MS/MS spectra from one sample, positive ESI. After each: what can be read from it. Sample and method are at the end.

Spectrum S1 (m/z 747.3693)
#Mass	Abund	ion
129.1022	1.00
130.0654	0.06	C9H8N+
141.0660	0.06	C6H9N2O2+
147.1130	0.07	C6H15N2O2+
159.0768	0.10	C6H11N2O3+
159.0917	0.74	C10H11N2+
170.0602	0.06	C11H8NO+
187.0713	0.21	C7H11N2O4+
187.0868	0.06	C11H11N2O+
209.0924	0.07	C10H13N2O3+
213.1237	0.09	C10H17N2O3+
215.1394	0.06	C10H19N2O3+
226.1185	0.36	C10H16N3O3+
229.1550	0.09	C11H21N2O3+
243.1705	0.06	C12H23N2O3+
244.1293	0.29
245.1133	0.05
260.1971	0.54	C12H26N3O3+
261.2001	0.06
284.1245	0.06
285.0870	0.33
302.1136	0.44
303.1171	0.06
355.1404	0.06
373.1509	0.10
375.2249	0.18
395.1714	0.05
413.1829	0.08
430.2084	0.06
488.1780	0.17	C22H26N5O8+
561.3064	0.14
632.3370	0.16
634.2839	0.07
711.3425	0.06	C34H47N8O9+
729.3547	0.12	C34H49N8O10+
747.3678	0.42	precursor
-> C34H51N8O11+; most likely C34H50N8O11 as [M+H]+. No structure assigned. Likely class: Polypeptides. Elutes at 2.8 min.

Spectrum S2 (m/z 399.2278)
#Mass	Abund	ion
135.0804	0.03	C9H11O+
171.1128	0.10	C8H15N2O2+
312.1593	0.29	C19H22NO3+
313.1627	0.03
399.2279	1.00	precursor
-> C23H31N2O4+; most likely C23H30N2O4 as [M+H]+. No structure assigned. Elutes at 4.1 min.
Chance of each structure for C23H30N2O4 [M+H]+: Pholcodine, CN1CCC23c4c5ccc(OCCN6CCOCC6)c4OC2C(O)C=CC3C1C5 (0.30) | 2,6-bis(morpholin-4-ylmethyl)-4-phenylmethoxyphenol, Oc1c(CN2CCOCC2)cc(OCc2ccccc2)cc1CN1CCOCC1 (0.03) | none of these (0.67)

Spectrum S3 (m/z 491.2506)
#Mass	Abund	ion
102.0549	0.06	C4H8NO2+
110.0713	0.05	C5H8N3+
116.0706	0.09	C5H10NO2+
118.0861	0.03
120.0808	0.30	C8H10N+
129.1022	0.11
136.0756	0.03
183.1129	0.16	C9H15N2O2+
183.1493	0.03
185.0921	0.02
199.1078	0.19	C9H15N2O3+
211.1073	0.03
213.1232	0.07	C10H17N2O3+
215.1390	0.02
217.1336	0.64	C13H17N2O+
218.1372	0.04
227.1027	0.71	C10H15N2O4+
228.1062	0.04
229.1183	0.32	C10H17N2O4+
229.1548	0.13	C11H21N2O3+
245.1284	0.50	C14H17N2O2+
246.1321	0.06
247.1288	0.09	C10H19N2O5+
263.1390	0.09	C14H19N2O3+
277.1175	0.03
326.1707	0.09	C15H24N3O5+
344.1816	1.00	C15H26N3O6+
345.1853	0.07
346.1761	0.03
356.1605	0.03
374.1711	0.23	C19H24N3O5+
375.1738	0.03
378.1654	0.03
392.1814	0.09	C19H26N3O6+
445.2460	0.02
491.2498	0.31	precursor
-> C24H35N4O7+; most likely C24H34N4O7 as [M+H]+. No structure assigned. Likely class: Polypeptides. Elutes at 2.8 min.
Chance of each structure for C24H34N4O7 [M+H]+: CC(C)C(NC(=O)C(CCC(=O)O)NC(=O)C1CCCN1C(=O)C(N)Cc1ccccc1)C(=O)O (in silico) (0.23) | none of these (0.77)

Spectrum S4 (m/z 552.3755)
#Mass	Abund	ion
116.0705	0.01
120.0808	0.02
126.0550	0.02
183.1492	0.20	C10H19N2O+
211.1442	0.43	C11H19N2O2+
212.1479	0.04
229.1548	1.00	C11H21N2O3+
230.1586	0.06
255.1702	0.02
306.2175	0.03
324.2282	0.13	C17H30N3O3+
325.2304	0.01
326.2076	0.02
342.2387	0.07	C17H32N3O4+
421.2817	0.02
439.2922	0.02
552.3748	0.06	precursor
-> C28H50N5O6+; most likely C28H49N5O6 as [M+H]+. No structure assigned. Likely class: Carboxylic acids and derivatives. Elutes at 3.8 min.
Chance of each structure for C28H49N5O6 [M+H]+: CC(C)CC(N)C(=O)N1CCCC1C(=O)NC(CC(C)C)C(=O)N1CCCC1C(=O)NC(CC(C)C)C(=O)O (0.33) | CCC(C)C(N)C(=O)N1CCCC1C(=O)NC(C(=O)N1CCCC1C(=O)NC(C(=O)O)C(C)CC)C(C)CC (in silico) (0.10) | none of these (0.57)

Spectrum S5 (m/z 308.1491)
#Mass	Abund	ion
105.0699	0.11	C8H9+
116.0706	0.02
120.0810	0.03
122.0965	0.05	C8H12N+
123.0805	0.01
129.1023	0.02
130.0654	0.01
134.0964	0.09	C9H12N+
164.1071	0.28	C10H14NO+
165.1104	0.02
176.1070	0.24	C11H14NO+
177.1104	0.02
202.1226	0.01
223.0843	0.03
230.1176	0.20	C14H16NO2+
231.1208	0.02
248.1282	1.00	C14H18NO3+
249.1321	0.07
260.1284	0.05	C15H18NO3+
265.1544	0.01
266.1392	0.03
267.0738	0.07
267.1106	0.02
268.0769	0.02
272.1282	0.05	C16H18NO3+
290.1389	0.02
308.1492	0.70	precursor
-> The ion is C16H22NO5+. Elutes at 2.9 min.

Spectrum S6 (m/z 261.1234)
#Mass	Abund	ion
118.0651	0.01
130.0652	0.16	C9H8N+
132.0808	0.03
144.0808	0.05	C10H10N+
146.0600	0.06	C9H8NO+
159.0917	0.60	C10H11N2+
160.0757	0.01
160.0950	0.03
170.0600	0.03
187.0866	0.10	C11H11N2O+
188.0706	1.00	C11H10NO2+
189.0739	0.05
197.1074	0.02
198.0914	0.04
205.0972	0.29	C11H13N2O2+
206.1006	0.02
215.1180	0.57	C13H15N2O+
216.1215	0.04
225.1022	0.02
243.1128	0.05	C14H15N2O2+
244.0968	0.01
261.1231	0.02	precursor
-> The ion is C14H17N2O3+. Likely class: Carboxylic acids and derivatives. May be an in-source fragment. Elutes at 3.4 min.

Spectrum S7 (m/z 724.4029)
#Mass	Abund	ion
116.0706	0.02
120.0807	0.05	C8H10N+
127.0866	0.02
129.1023	0.02
155.0815	0.11	C7H11N2O2+
183.1492	0.20	C10H19N2O+
211.1443	0.10	C11H19N2O2+
217.1334	0.07	C13H17N2O+
229.1548	0.03
240.1706	0.03
245.1283	0.11	C14H17N2O2+
250.1543	0.02
252.1342	0.14	C12H18N3O3+
268.1659	0.04	C13H22N3O3+
326.2073	0.05
337.2023	0.02
337.2234	0.79
338.2276	0.06
365.2184	1.00
366.2213	0.10
371.2072	0.02
381.1931	0.02
383.2296	0.03
399.2022	0.05
467.2657	0.04
480.2470	0.02
480.2818	0.61	C23H38N5O6+
481.2847	0.09
484.2933	0.02
512.2861	0.04
581.3450	0.08
609.2914	0.02
609.3391	0.13
610.3420	0.02
627.3501	0.05	C32H47N6O7+
724.4025	0.21	precursor
-> C37H54N7O8+; most likely C37H53N7O8 as [M+H]+. No structure assigned. Likely class: Polypeptides. Elutes at 3.6 min.
Chance of each structure for C37H53N7O8 [M+H]+: CCC(C)C(NC(=O)C1CCCN1C(=O)CNC(=O)C1CCCN1C(=O)C(Cc1ccccc1)NC(=O)C1CCCN1)C(=O)N1CCCC1C(=O)O (in silico) (0.15) | CC(C)CC(NC(=O)C1CCCN1C(=O)CNC(=O)C1CCCN1C(=O)C(Cc1ccccc1)NC(=O)C1CCCN1)C(=O)N1CCCC1C(=O)O (in silico) (0.03) | none of these (0.82)

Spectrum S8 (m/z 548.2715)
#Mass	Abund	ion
116.0707	0.04	C5H10NO2+
120.0808	0.19	C8H10N+
121.0843	0.02
127.0866	0.38	C6H11N2O+
129.1022	0.06
130.0652	0.03
132.1020	0.03
141.1020	0.04
145.0608	0.03
155.0816	0.65	C7H11N2O2+
156.0849	0.03
159.0918	0.05	C10H11N2+
166.0864	0.15	C9H12NO2+
181.0971	0.04	C9H13N2O2+
201.1234	0.18	C9H17N2O3+
211.1078	0.25	C10H15N2O3+
216.1133	0.02
217.1335	0.03
223.1077	0.03
229.1188	0.08	C10H17N2O4+
229.1549	0.05	C11H21N2O3+
244.1083	0.03
263.1391	1.00	C14H19N2O3+
264.1428	0.10
274.1188	0.03
286.1403	0.03
296.1603	0.04
302.1497	0.07	C16H20N3O3+
303.1341	0.07	C16H19N2O4+
320.1606	0.56	C16H22N3O4+
321.1638	0.05
326.1346	0.04	C14H20N3O6+
383.1562	0.03
383.1938	0.02
443.2282	0.07	C23H31N4O5+
530.2608	0.02
-> C26H38N5O8+; most likely C26H37N5O8 as [M+H]+. No structure assigned. Likely class: Polypeptides. Elutes at 3.3 min.

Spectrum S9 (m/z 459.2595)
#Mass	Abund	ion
102.0549	0.01
110.0713	0.04
116.0707	0.06	C5H10NO2+
120.0808	0.08	C8H10N+
126.0551	0.06	C6H8NO2+
129.1022	0.14
130.0864	0.01
132.1020	0.02
136.0757	0.02
143.1181	0.01
156.0769	0.02
159.0919	0.02
166.0862	0.04
169.1336	0.74	C9H17N2O+
170.1179	0.01
170.1370	0.03
175.1186	0.02
185.1648	0.02
195.1124	0.04	C10H15N2O2+
197.1284	0.61	C10H17N2O2+
198.1319	0.03
201.1235	0.05	C9H17N2O3+
215.1386	0.02
226.1184	0.03
226.1550	0.03
229.1185	0.02
229.1549	0.04	C11H21N2O3+
244.1659	0.01
247.1286	0.02
263.1391	0.53	C14H19N2O3+
264.1426	0.05
294.1812	0.02
360.1919	1.00	C19H26N3O4+
361.1955	0.11
402.7181	0.01
459.2609	0.05	precursor
-> C24H35N4O5+; most likely C24H34N4O5 as [M+H]+. No structure assigned. Likely class: Polypeptides. Elutes at 2.9 min.
Chance of each structure for C24H34N4O5 [M+H]+: CC(C)C(N)C(=O)N1CCCC1C(=O)N1CCCC1C(=O)NC(Cc1ccccc1)C(=O)O (in silico) (0.23) | none of these (0.77)

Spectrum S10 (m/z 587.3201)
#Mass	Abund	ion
110.0712	0.03
116.0707	0.04	C5H10NO2+
120.0809	0.12	C8H10N+
127.0867	0.12	C6H11N2O+
129.1023	0.07
155.0816	0.22	C7H11N2O2+
159.0918	0.03
183.1493	0.53	C10H19N2O+
184.1527	0.04
189.1234	0.08	C8H17N2O3+
197.1284	0.02
201.1233	0.03
211.1442	0.52	C11H19N2O2+
213.1233	0.07	C10H17N2O3+
215.1392	0.03
217.1340	0.06	C13H17N2O+
229.1549	0.04	C11H21N2O3+
230.1139	0.03
245.1285	0.07	C14H17N2O2+
263.1388	0.05	C14H19N2O3+
274.1548	0.03
284.1035	0.03
284.1397	0.11	C16H18N3O2+
284.1972	0.03
286.1761	1.00	C13H24N3O4+
287.1796	0.07
296.1027	0.02
302.1501	0.08	C16H20N3O3+
313.1293	0.05
341.1246	0.12	C17H17N4O4+
359.1720	0.05	C18H23N4O4+
371.2073	0.06
399.2034	0.04	C21H27N4O4+
433.2448	0.06	C22H33N4O5+
484.2915	0.06	C26H38N5O4+
512.2852	0.03
-> C29H43N6O7+; most likely C29H42N6O7 as [M+H]+. No structure assigned. Likely class: Polypeptides. Elutes at 3.2 min.
Chance of each structure for C29H42N6O7 [M+H]+: CC(C)CC(NC(=O)C1CCCN1C(=O)C(Cc1ccccc1)NC(=O)C1CCCN1C(=O)CN)C(=O)NCC(=O)O (in silico) (0.13) | CCC(C)C(NC(=O)C1CCCN1C(=O)C(Cc1ccccc1)NC(=O)C1CCCN1C(=O)CN)C(=O)NCC(=O)O (in silico) (0.06) | none of these (0.81)

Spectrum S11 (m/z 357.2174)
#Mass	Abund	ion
129.1021	0.07
135.0803	0.06	C9H11O+
312.1592	0.52	C19H22NO3+
313.1626	0.05
357.2171	1.00	precursor
-> C21H29N2O3+; most likely C21H28N2O3 as [M+H]+. No structure assigned. Elutes at 4.1 min.
Chance of each structure for C21H28N2O3 [M+H]+: CN(C)CCCNC(=O)Oc1ccc(C(C)(C)c2ccc(O)cc2)cc1 (in silico) (0.15) | none of these (0.85)

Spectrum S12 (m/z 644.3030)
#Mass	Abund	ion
101.0708	0.08	C4H9N2O+
116.0706	0.13	C5H10NO2+
120.0809	0.13	C8H10N+
125.0710	0.53	C6H9N2O+
129.1023	0.31
130.0650	0.09	C9H8N+
133.0607	0.06	C4H9N2O3+
159.0917	0.21	C10H11N2+
183.1493	0.09	C10H19N2O+
187.1077	0.08	C8H15N2O3+
211.1442	0.08	C11H19N2O2+
215.1389	0.08	C10H19N2O3+
227.0661	0.07	C9H11N2O5+
228.1347	0.16	C10H18N3O3+
229.1184	0.17
229.1549	0.12	C11H21N2O3+
244.0933	0.27
245.1130	0.06	C10H17N2O5+
246.1447	0.07	C10H20N3O4+
249.1595	0.06	C14H21N2O2+
256.1445	0.81	C15H18N3O+
257.1474	0.07
284.1393	1.00	C16H18N3O2+
285.0873	0.09
302.1136	0.07
344.1446	0.08
361.1721	0.07	C14H25N4O7+
399.1665	0.77
400.1699	0.07
416.1926	0.24
430.1716	0.09	C20H24N5O6+
499.2296	0.08	C24H31N6O6+
527.2249	0.22
528.2060	0.12	C25H30N5O8+
545.2342	0.08	C25H33N6O8+
644.3019	0.22	precursor
-> C30H42N7O9+; most likely C30H41N7O9 as [M+H]+. No structure assigned. Likely class: Polypeptides. Elutes at 2.7 min.
Chance of each structure for C30H41N7O9 [M+H]+: CC(C)C(NC(=O)C(CCC(N)=O)NC(=O)C(CC(=O)O)NC(=O)C(Cc1c[nH]c2ccccc12)NC(=O)C1CCCN1)C(=O)O (in silico) (0.21) | none of these (0.79)

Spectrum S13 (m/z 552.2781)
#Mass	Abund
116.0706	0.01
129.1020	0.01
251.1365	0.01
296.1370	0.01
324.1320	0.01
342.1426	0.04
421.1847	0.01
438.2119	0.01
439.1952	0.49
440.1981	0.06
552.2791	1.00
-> C27H39N5NaO6+; most likely C27H39N5O6 as [M+Na]+. No structure assigned. Likely class: Polypeptides. Elutes at 3.4 min.
Chance of each structure for C27H39N5O6 [M+Na]+: CCC(C)C(NC(=O)C1CCCN1C(=O)C(Cc1ccccc1)NC(=O)C1CCCN1C(=O)CN)C(=O)O (0.48) | CC(C)CC(NC(=O)C1CCCN1C(=O)C(Cc1ccccc1)NC(=O)C1CCCN1C(=O)CN)C(=O)O (0.11) | none of these (0.41)

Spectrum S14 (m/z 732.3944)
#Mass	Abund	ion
101.0710	0.58	C4H9N2O+
102.0551	0.04
116.0705	0.03
120.0809	0.25	C8H10N+
129.1023	0.10
183.1128	0.06	C9H15N2O2+
199.1076	0.22	C9H15N2O3+
201.1232	0.03
208.1083	0.04
209.0921	0.04
213.1235	0.03
227.1027	0.85
228.1058	0.04
229.1185	0.28
229.1545	0.04
233.1649	0.42	C14H21N2O+
234.1679	0.02
242.1500	0.06	C11H20N3O3+
244.1289	0.02
244.1659	0.07	C11H22N3O3+
245.1133	0.05
245.1689	0.03
247.1287	0.10	C10H19N2O5+
261.1597	0.24	C15H21N2O2+
262.1628	0.03
263.1389	0.03
278.1859	0.03
326.1712	0.07
338.1346	0.08
344.1818	1.00
345.1849	0.08
355.1611	0.04
371.2075	0.02
389.2181	0.11
454.2296	0.16	C20H32N5O7+
714.3796	0.02
-> C35H54N7O10+; most likely C35H53N7O10 as [M+H]+. No structure assigned. Elutes at 3.0 min.

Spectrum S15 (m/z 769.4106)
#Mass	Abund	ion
110.0711	0.05	C5H8N3+
120.0809	0.06	C8H10N+
129.1020	0.08
136.0756	0.06	C8H10NO+
167.0815	0.05	C8H11N2O2+
183.1492	0.44	C10H19N2O+
184.1078	0.09	C8H14N3O2+
201.1231	0.04
211.1441	0.55	C11H19N2O2+
212.1030	0.73	C9H14N3O3+
213.1063	0.04
213.1232	0.05	C10H17N2O3+
215.1390	0.05	C10H19N2O3+
227.1028	0.05
243.1338	0.12	C11H19N2O4+
245.1133	0.59
246.1167	0.10
292.1286	0.06	C14H18N3O4+
308.1601	0.04	C15H22N3O4+
309.1558	0.22
312.1925	0.11
330.2023	1.00
331.2060	0.13
377.2185	0.10
394.2448	0.24
396.1535	0.04
405.2135	0.13
413.2027	0.11
414.2069	0.05
422.2398	0.45
423.2434	0.05
444.2444	0.05
524.2719	0.06
541.2982	0.54
542.3006	0.09
656.3593	0.06	C29H50N7O10+
-> C34H57N8O12+; most likely C34H56N8O12 as [M+H]+. No structure assigned. Elutes at 2.8 min.

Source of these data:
Species: Streptomyces sp.
MS platform: Q Exactive
Time: 14 days
Extract: methanol
Medium: ISP-2 agar
Material: culture extract
Method: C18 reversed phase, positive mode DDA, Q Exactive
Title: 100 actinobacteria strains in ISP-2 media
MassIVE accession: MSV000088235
